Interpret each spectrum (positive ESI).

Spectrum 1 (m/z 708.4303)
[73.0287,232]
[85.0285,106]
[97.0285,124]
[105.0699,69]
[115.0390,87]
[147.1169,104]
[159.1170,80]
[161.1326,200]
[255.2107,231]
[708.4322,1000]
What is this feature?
C38H62NO11+; most likely C38H61NO11 as [M+H]+. No structure assigned. Class: Steroids and steroid derivatives. Retention 8.5 min.
Annotated peaks: m/z 708.4322 precursor; m/z 255.2107 C19H27+; m/z 161.1326 C12H17+; m/z 159.1170 C12H15+; m/z 147.1169 C11H15+; m/z 115.0390 C5H7O3+; m/z 105.0699 C8H9+; m/z 97.0285 C5H5O2+; m/z 85.0285 C4H5O2+; m/z 73.0287 C3H5O2+

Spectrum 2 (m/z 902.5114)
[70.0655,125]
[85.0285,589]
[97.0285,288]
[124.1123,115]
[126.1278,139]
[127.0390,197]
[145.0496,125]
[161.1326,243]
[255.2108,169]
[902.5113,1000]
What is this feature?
C45H76NO17+; most likely C45H75NO17 as [M+H]+. No structure assigned. Class: Steroids and steroid derivatives. Retention 8.6 min.
Possible structures for C45H75NO17 [M+H]+ (probability): 0.27 CC1CCC2(NC1)OC1CC3C4CCC5CC(OC6OC(CO)C(OC7OC(CO)C(O)C(O)C7OC7OC(CO)C(O)C(O)C7O)C(O)C6O)CCC5(C)C4CCC3(C)C1C2C; 0.05 CC1CCC2(NC1)OC1CC3C4CCC5CC(OC6OC(CO)C(O)C(OC7OC(CO)C(O)C(O)C7O)C6OC6OC(CO)C(O)C(O)C6O)CCC5(C)C4CCC3(C)C1C2C (in silico); 0.68 not listed
Annotated peaks: m/z 902.5113 precursor; m/z 255.2108 C19H27+; m/z 161.1326 C12H17+; m/z 145.0496 C6H9O4+; m/z 127.0390 C6H7O3+; m/z 126.1278 C8H16N+; m/z 124.1123 C8H14N+; m/z 97.0285 C5H5O2+; m/z 85.0285 C4H5O2+; m/z 70.0655 C4H8N+

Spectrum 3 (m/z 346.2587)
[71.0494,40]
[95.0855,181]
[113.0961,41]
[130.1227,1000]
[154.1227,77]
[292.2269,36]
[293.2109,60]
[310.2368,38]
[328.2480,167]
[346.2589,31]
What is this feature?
C18H36NO5+; most likely C18H35NO5 as [M+H]+. No structure assigned. Class: Fatty Acyls. Retention 8.5 min.
Annotated peaks: m/z 346.2589 precursor; m/z 328.2480 C18H34NO4+; m/z 293.2109 C18H29O3+; m/z 154.1227 C9H16NO+; m/z 130.1227 C7H16NO+; m/z 113.0961 C7H13O+; m/z 95.0855 C7H11+; m/z 71.0494 C4H7O+

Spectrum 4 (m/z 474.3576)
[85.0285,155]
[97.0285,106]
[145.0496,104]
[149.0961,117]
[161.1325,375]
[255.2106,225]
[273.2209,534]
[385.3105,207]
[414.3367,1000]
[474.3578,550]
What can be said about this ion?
Ion formula C29H48NO4+; adduct and structure open. Class: Steroids and steroid derivatives. Retention 8.6 min.
Annotated peaks: m/z 474.3578 precursor; m/z 414.3367 C27H44NO2+; m/z 385.3105 C26H41O2+; m/z 273.2209 C19H29O+; m/z 255.2106 C19H27+; m/z 161.1325 C12H17+; m/z 149.0961 C10H13O+; m/z 145.0496 C6H9O4+; m/z 97.0285 C5H5O2+; m/z 85.0285 C4H5O2+

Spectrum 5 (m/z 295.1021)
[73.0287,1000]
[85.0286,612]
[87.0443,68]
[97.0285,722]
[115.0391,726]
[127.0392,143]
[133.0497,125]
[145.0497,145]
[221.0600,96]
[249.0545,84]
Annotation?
Ion formula C11H19O9+; adduct and structure open. Retention 8.8 min.
Possible structures for C11H20O10 [M+H-H2O]+ (probability): 0.15 Vicianose, OC1COC(OCC2OC(O)C(O)C(O)C2O)C(O)C1O; 0.03 O=CC(O)C(O)C(O)COC1OC(CO)C(O)C(O)C1O; 0.82 not listed
Annotated peaks: m/z 145.0497 C6H9O4+; m/z 133.0497 C5H9O4+; m/z 127.0392 C6H7O3+; m/z 115.0391 C5H7O3+; m/z 97.0285 C5H5O2+; m/z 87.0443 C4H7O2+; m/z 85.0286 C4H5O2+; m/z 73.0287 C3H5O2+

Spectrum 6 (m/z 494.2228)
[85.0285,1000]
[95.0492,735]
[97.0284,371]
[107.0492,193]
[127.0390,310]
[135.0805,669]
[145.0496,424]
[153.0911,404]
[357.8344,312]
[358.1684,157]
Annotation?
C21H36NO12+; most likely C21H32O12 as [M+NH4]+. No structure assigned. Retention 8.4 min.
Annotated peaks: m/z 153.0911 C9H13O2+; m/z 145.0496 C6H9O4+; m/z 135.0805 C9H11O+; m/z 127.0390 C6H7O3+; m/z 107.0492 C7H7O+; m/z 97.0284 C5H5O2+; m/z 95.0492 C6H7O+; m/z 85.0285 C4H5O2+

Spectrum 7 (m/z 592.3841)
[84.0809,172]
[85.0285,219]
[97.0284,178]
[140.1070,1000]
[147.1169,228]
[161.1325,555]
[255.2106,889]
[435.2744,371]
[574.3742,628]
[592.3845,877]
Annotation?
C33H54NO8+; most likely C33H53NO8 as [M+H]+. No structure assigned. Class: Steroids and steroid derivatives. Retention 8.5 min.
Possible structures for C33H53NO8 [M+H]+ (probability): 0.15 CC1CNC2(OC3CC4C5CCC6CC(OC7OC(CO)C(O)C(O)C7O)CCC6(C)C5CCC4(C)C3C2C)C(=O)C1 (in silico); 0.85 not listed
Annotated peaks: m/z 592.3845 precursor; m/z 574.3742 C33H52NO7+; m/z 435.2744 C25H39O6+; m/z 255.2106 C19H27+; m/z 161.1325 C12H17+; m/z 147.1169 C11H15+; m/z 140.1070 C8H14NO+; m/z 97.0284 C5H5O2+; m/z 85.0285 C4H5O2+; m/z 84.0809 C5H10N+

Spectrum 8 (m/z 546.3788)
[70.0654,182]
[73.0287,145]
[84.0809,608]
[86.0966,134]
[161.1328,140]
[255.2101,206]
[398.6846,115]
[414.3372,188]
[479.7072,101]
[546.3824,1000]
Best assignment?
C32H52NO6+; most likely C32H51NO6 as [M+H]+. No structure assigned. Class: Steroids and steroid derivatives. Retention 8.5 min.
Annotated peaks: m/z 546.3824 precursor; m/z 414.3372 C27H44NO2+; m/z 255.2101 C19H27+; m/z 161.1328 C12H17+; m/z 86.0966 C5H12N+; m/z 84.0809 C5H10N+; m/z 73.0287 C3H5O2+; m/z 70.0654 C4H8N+

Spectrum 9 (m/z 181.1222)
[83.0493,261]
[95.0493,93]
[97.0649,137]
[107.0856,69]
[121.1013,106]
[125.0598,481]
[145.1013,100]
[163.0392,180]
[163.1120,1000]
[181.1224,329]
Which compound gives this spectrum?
Ion formula C11H17O2+; adduct and structure open. Retention 8.7 min.
Annotated peaks: m/z 181.1224 precursor; m/z 163.1120 C11H15O+; m/z 145.1013 C11H13+; m/z 125.0598 C7H9O2+; m/z 121.1013 C9H13+; m/z 107.0856 C8H11+; m/z 97.0649 C6H9O+; m/z 95.0493 C6H7O+; m/z 83.0493 C5H7O+

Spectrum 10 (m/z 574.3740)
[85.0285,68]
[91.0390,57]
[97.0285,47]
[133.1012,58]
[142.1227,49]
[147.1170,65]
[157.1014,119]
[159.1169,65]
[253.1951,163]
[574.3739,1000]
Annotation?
C33H52NO7+; most likely C33H51NO7 as [M+H]+. No structure assigned. Class: Steroids and steroid derivatives. Retention 8.4 min.
Annotated peaks: m/z 574.3739 precursor; m/z 253.1951 C19H25+; m/z 159.1169 C12H15+; m/z 157.1014 C12H13+; m/z 147.1170 C11H15+; m/z 142.1227 C8H16NO+; m/z 133.1012 C10H13+; m/z 97.0285 C5H5O2+; m/z 91.0390 C3H7O3+; m/z 85.0285 C4H5O2+

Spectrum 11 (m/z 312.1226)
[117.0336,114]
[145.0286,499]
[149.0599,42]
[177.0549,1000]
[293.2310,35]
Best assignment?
Ion formula C18H18NO4+; adduct and structure open. Retention 8.9 min.
Annotated peaks: m/z 177.0549 C10H9O3+; m/z 149.0599 C9H9O2+; m/z 145.0286 C9H5O2+; m/z 117.0336 C8H5O+

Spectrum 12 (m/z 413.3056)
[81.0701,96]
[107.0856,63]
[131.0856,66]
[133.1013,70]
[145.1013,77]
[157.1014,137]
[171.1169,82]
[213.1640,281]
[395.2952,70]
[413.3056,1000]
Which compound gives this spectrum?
Ion formula C27H41O3+; adduct and structure open. Retention 8.8 min.
Annotated peaks: m/z 413.3056 precursor; m/z 395.2952 C27H39O2+; m/z 213.1640 C16H21+; m/z 171.1169 C13H15+; m/z 157.1014 C12H13+; m/z 145.1013 C11H13+; m/z 133.1013 C10H13+; m/z 131.0856 C10H11+; m/z 107.0856 C8H11+; m/z 81.0701 C6H9+

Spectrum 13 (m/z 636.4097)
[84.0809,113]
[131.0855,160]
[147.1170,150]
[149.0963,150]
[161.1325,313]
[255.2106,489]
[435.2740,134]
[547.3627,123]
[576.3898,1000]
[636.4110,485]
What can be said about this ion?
Ion formula C35H58NO9+; adduct and structure open. Retention 8.6 min.
Annotated peaks: m/z 636.4110 precursor; m/z 576.3898 C33H54NO7+; m/z 547.3627 C32H51O7+; m/z 435.2740 C25H39O6+; m/z 255.2106 C19H27+; m/z 161.1325 C12H17+; m/z 149.0963 C10H13O+; m/z 147.1170 C11H15+; m/z 131.0855 C10H11+; m/z 84.0809 C5H10N+

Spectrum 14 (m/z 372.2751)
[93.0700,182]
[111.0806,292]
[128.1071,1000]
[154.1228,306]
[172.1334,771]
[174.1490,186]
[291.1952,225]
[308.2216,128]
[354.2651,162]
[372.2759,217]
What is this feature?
C20H38NO5+; most likely C20H37NO5 as [M+H]+. No structure assigned. Retention 8.8 min.
Annotated peaks: m/z 372.2759 precursor; m/z 354.2651 C20H36NO4+; m/z 308.2216 C18H30NO3+; m/z 291.1952 C18H27O3+; m/z 174.1490 C9H20NO2+; m/z 172.1334 C9H18NO2+; m/z 154.1228 C9H16NO+; m/z 128.1071 C7H14NO+; m/z 111.0806 C7H11O+; m/z 93.0700 C7H9+

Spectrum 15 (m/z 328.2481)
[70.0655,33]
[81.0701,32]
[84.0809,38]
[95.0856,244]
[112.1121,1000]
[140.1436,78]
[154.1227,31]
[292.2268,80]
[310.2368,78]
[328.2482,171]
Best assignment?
Ion formula C18H34NO4+; adduct and structure open. Retention 8.6 min.
Annotated peaks: m/z 328.2482 precursor; m/z 310.2368 C18H32NO3+; m/z 292.2268 C18H30NO2+; m/z 140.1436 C9H18N+; m/z 112.1121 C7H14N+; m/z 95.0856 C7H11+

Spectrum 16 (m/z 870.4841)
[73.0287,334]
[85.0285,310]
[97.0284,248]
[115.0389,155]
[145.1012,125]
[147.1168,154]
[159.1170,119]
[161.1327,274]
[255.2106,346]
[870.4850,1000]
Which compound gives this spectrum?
Ion formula C44H72NO16+; adduct and structure open. Retention 8.4 min.
Annotated peaks: m/z 870.4850 precursor; m/z 255.2106 C19H27+; m/z 161.1327 C12H17+; m/z 159.1170 C12H15+; m/z 147.1168 C11H15+; m/z 145.1012 C11H13+; m/z 115.0389 C5H7O3+; m/z 97.0284 C5H5O2+; m/z 85.0285 C4H5O2+; m/z 73.0287 C3H5O2+

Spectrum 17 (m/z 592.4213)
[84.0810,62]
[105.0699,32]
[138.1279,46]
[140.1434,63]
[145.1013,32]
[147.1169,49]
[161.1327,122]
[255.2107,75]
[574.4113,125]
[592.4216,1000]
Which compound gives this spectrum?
C34H58NO7+; most likely C34H57NO7 as [M+H]+. No structure assigned. Class: Steroids and steroid derivatives. Retention 8.7 min.
Possible structures for C34H57NO7 [M+H]+ (probability): 0.17 CC1CCC2(OC3CC4C5CCC6CC(OC7OC(CO)C(O)C(O)C7O)CCC6(C)C5CCC4(C)C3C2C)N(C)C1 (in silico); 0.83 not listed
Annotated peaks: m/z 592.4216 precursor; m/z 574.4113 C34H56NO6+; m/z 255.2107 C19H27+; m/z 161.1327 C12H17+; m/z 147.1169 C11H15+; m/z 145.1013 C11H13+; m/z 140.1434 C9H18N+; m/z 138.1279 C9H16N+; m/z 105.0699 C8H9+; m/z 84.0810 C5H10N+

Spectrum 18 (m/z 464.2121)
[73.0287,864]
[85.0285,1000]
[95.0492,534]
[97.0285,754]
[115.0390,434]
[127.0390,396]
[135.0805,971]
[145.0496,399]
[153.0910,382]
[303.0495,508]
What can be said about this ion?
Ion formula C20H34NO11+; adduct and structure open. Retention 8.5 min.
Annotated peaks: m/z 153.0910 C9H13O2+; m/z 145.0496 C6H9O4+; m/z 135.0805 C9H11O+; m/z 127.0390 C6H7O3+; m/z 115.0390 C5H7O3+; m/z 97.0285 C5H5O2+; m/z 95.0492 C6H7O+; m/z 85.0285 C4H5O2+; m/z 73.0287 C3H5O2+

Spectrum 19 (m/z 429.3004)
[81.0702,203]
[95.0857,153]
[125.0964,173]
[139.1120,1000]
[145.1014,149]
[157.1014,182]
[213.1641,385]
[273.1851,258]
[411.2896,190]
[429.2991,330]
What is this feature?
Ion formula C27H41O4+; adduct and structure open. Retention 8.7 min.
Annotated peaks: m/z 429.2991 precursor; m/z 411.2896 C27H39O3+; m/z 273.1851 C18H25O2+; m/z 213.1641 C16H21+; m/z 157.1014 C12H13+; m/z 145.1014 C11H13+; m/z 139.1120 C9H15O+; m/z 125.0964 C8H13O+; m/z 95.0857 C7H11+; m/z 81.0702 C6H9+

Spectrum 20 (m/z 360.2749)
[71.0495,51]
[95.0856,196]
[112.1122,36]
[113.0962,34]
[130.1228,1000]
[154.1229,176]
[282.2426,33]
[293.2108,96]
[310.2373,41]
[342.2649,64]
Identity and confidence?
C19H38NO5+; most likely C19H37NO5 as [M+H]+. No structure assigned. Retention 8.8 min.
Annotated peaks: m/z 342.2649 C19H36NO4+; m/z 310.2373 C18H32NO3+; m/z 293.2108 C18H29O3+; m/z 154.1229 C9H16NO+; m/z 130.1228 C7H16NO+; m/z 95.0856 C7H11+; m/z 71.0495 C4H7O+

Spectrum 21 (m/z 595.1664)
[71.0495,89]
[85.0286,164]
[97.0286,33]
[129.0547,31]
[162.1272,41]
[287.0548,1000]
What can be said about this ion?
[M+H]+ of kaempferol-3-O-rutinoside (C27H30O15); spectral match. CC1OC(OCC2OC(Oc3c(-c4ccc(O)cc4)oc4cc(O)cc(O)c4c3=O)C(O)C(O)C2O)C(O)C(O)C1O The isomer Kaempferol-7-O-neohesperidoside (CC1OC(OC2C(Oc3c(-c4ccc(O)cc4)oc4cc(O)cc(O)c4c3=O)OC(CO)C(O)C2O)C(O)C(O)C1O) fits about as well. Retention 8.7 min.
Annotated peaks: m/z 287.0548 C15H11O6+; m/z 129.0547 C6H9O3+; m/z 97.0286 C5H5O2+; m/z 85.0286 C4H5O2+; m/z 71.0495 C4H7O+

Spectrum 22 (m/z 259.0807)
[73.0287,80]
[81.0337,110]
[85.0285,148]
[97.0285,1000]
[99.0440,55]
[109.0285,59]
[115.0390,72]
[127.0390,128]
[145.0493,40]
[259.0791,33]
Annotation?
Ion formula C11H15O7+; adduct and structure open. Retention 8.6 min.
Annotated peaks: m/z 259.0791 precursor; m/z 127.0390 C6H7O3+; m/z 115.0390 C5H7O3+; m/z 109.0285 C6H5O2+; m/z 99.0440 C5H7O2+; m/z 97.0285 C5H5O2+; m/z 85.0285 C4H5O2+; m/z 81.0337 C5H5O+; m/z 73.0287 C3H5O2+

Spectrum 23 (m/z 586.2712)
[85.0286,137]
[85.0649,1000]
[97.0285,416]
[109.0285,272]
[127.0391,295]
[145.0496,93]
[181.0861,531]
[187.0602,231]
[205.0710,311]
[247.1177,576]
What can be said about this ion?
C24H44NO15+; most likely C24H40O15 as [M+NH4]+. No structure assigned. Retention 8.8 min.
Annotated peaks: m/z 247.1177 C11H19O6+; m/z 205.0710 C8H13O6+; m/z 187.0602 C8H11O5+; m/z 181.0861 C10H13O3+; m/z 145.0496 C6H9O4+; m/z 127.0391 C6H7O3+; m/z 109.0285 C6H5O2+; m/z 97.0285 C5H5O2+; m/z 85.0649 C5H9O+; m/z 85.0286 C4H5O2+

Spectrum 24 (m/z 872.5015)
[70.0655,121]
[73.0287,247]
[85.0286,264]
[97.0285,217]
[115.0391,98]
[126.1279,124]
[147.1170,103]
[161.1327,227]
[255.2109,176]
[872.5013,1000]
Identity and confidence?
C44H74NO16+; most likely C44H73NO16 as [M+H]+. No structure assigned. Class: Steroids and steroid derivatives. Retention 8.7 min.
Possible structures for C44H73NO16 [M+H]+ (probability): 0.09 CC1CCC2(NC1)OC1CC3C4CCC5CC(OC6OC(CO)C(OC7OC(CO)C(O)C(OC8OCC(O)C(O)C8O)C7O)C(O)C6O)CCC5(C)C4CCC3(C)C1C2C; 0.05 CC1CCC2(NC1)OC1CC3C4CCC5CC(OC6OC(CO)C(OC7OC(CO)C(O)C(O)C7OC7OCC(O)C(O)C7O)C(O)C6O)CCC5(C)C4CCC3(C)C1C2C; 0.03 CC1CCC2(NC1)OC1CC3C4CCC5CC(OC6OC(CO)C(O)C(OC7OCC(O)C(O)C7O)C6OC6OC(CO)C(O)C(O)C6O)CCC5(C)C4CCC3(C)C1C2C (in silico); 0.83 not listed
Annotated peaks: m/z 872.5013 precursor; m/z 255.2109 C19H27+; m/z 161.1327 C12H17+; m/z 147.1170 C11H15+; m/z 126.1279 C8H16N+; m/z 115.0391 C5H7O3+; m/z 97.0285 C5H5O2+; m/z 85.0286 C4H5O2+; m/z 73.0287 C3H5O2+; m/z 70.0655 C4H8N+

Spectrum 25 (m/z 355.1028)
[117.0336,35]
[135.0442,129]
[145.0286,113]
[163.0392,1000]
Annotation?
C16H18O9, seen as [M+H]+. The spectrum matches Chlorogenic Acid, O=C(C=Cc1ccc(O)c(O)c1)OC1CC(O)(C(=O)O)CC(O)C1O (MSI level 2). The spectrum does not separate it from Cryptochlorogenic acid (O=C(C=Cc1ccc(O)c(O)c1)OC1C(O)CC(O)(C(=O)O)CC1O). Retention 8.7 min.
Annotated peaks: m/z 163.0392 C9H7O3+; m/z 145.0286 C9H5O2+; m/z 135.0442 C8H7O2+; m/z 117.0336 C8H5O+

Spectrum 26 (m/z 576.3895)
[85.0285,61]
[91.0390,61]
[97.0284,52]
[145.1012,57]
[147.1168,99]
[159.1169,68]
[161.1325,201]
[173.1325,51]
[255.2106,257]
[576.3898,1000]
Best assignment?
C33H54NO7+; most likely C33H53NO7 as [M+H]+. No structure assigned. Class: Steroids and steroid derivatives. Retention 8.4 min.
Annotated peaks: m/z 576.3898 precursor; m/z 255.2106 C19H27+; m/z 173.1325 C13H17+; m/z 161.1325 C12H17+; m/z 159.1169 C12H15+; m/z 147.1168 C11H15+; m/z 145.1012 C11H13+; m/z 97.0284 C5H5O2+; m/z 91.0390 C3H7O3+; m/z 85.0285 C4H5O2+

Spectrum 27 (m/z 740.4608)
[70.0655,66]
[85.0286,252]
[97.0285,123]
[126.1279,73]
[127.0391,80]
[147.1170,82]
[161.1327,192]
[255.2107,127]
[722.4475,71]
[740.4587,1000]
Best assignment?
C39H66NO12+; most likely C39H65NO12 as [M+H]+. No structure assigned. Class: Steroids and steroid derivatives. Retention 8.7 min.
Possible structures for C39H65NO12 [M+H]+ (probability): 0.30 gamma-Tomatine, CC1CCC2(NC1)OC1CC3C4CCC5CC(OC6OC(CO)C(OC7OC(CO)C(O)C(O)C7O)C(O)C6O)CCC5(C)C4CCC3(C)C1C2C; 0.03 CC1CCC2(NC1)OC1CC3C4CCC5CC(OC6OC(CO)C(O)C(O)C6OC6OC(CO)C(O)C(O)C6O)CCC5(C)C4CCC3(C)C1C2C (in silico); 0.67 not listed
Annotated peaks: m/z 740.4587 precursor; m/z 722.4475 C39H64NO11+; m/z 255.2107 C19H27+; m/z 161.1327 C12H17+; m/z 147.1170 C11H15+; m/z 127.0391 C6H7O3+; m/z 126.1279 C8H16N+; m/z 97.0285 C5H5O2+; m/z 85.0286 C4H5O2+; m/z 70.0655 C4H8N+

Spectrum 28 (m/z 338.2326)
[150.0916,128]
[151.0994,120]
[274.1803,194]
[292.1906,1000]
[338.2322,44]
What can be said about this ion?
Ion formula C19H32NO4+; adduct and structure open. Retention 8.8 min.
Annotated peaks: m/z 338.2322 precursor; m/z 292.1906 C17H26NO3+; m/z 274.1803 C17H24NO2+; m/z 151.0994 C9H13NO+•; m/z 150.0916 C9H12NO+

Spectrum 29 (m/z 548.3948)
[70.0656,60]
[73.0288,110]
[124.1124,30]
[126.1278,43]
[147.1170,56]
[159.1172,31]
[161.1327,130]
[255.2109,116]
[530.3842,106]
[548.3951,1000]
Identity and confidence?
Ion formula C32H54NO6+; adduct and structure open. Class: Steroids and steroid derivatives. Retention 8.7 min.
Annotated peaks: m/z 548.3951 precursor; m/z 530.3842 C32H52NO5+; m/z 255.2109 C19H27+; m/z 161.1327 C12H17+; m/z 159.1172 C12H15+; m/z 147.1170 C11H15+; m/z 126.1278 C8H16N+; m/z 124.1124 C8H14N+; m/z 73.0288 C3H5O2+; m/z 70.0656 C4H8N+

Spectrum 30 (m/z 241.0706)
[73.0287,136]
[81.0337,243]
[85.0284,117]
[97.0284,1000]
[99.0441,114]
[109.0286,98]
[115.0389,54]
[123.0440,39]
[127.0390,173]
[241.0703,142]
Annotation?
Ion formula C11H13O6+; adduct and structure open. Retention 8.6 min.
Annotated peaks: m/z 241.0703 precursor; m/z 127.0390 C6H7O3+; m/z 115.0389 C5H7O3+; m/z 109.0286 C6H5O2+; m/z 99.0441 C5H7O2+; m/z 97.0284 C5H5O2+; m/z 85.0284 C4H5O2+; m/z 81.0337 C5H5O+; m/z 73.0287 C3H5O2+

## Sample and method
Sample origin: Solanum lycopersicum
Acquired on: Q Exactive
Preparation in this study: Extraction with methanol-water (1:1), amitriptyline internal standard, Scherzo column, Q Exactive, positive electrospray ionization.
Time: 24h
Material: Seedling
Extract: methanol-water (1:1)
Method: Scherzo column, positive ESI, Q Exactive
Project: Tomato Endophyte Positive Mode
MassIVE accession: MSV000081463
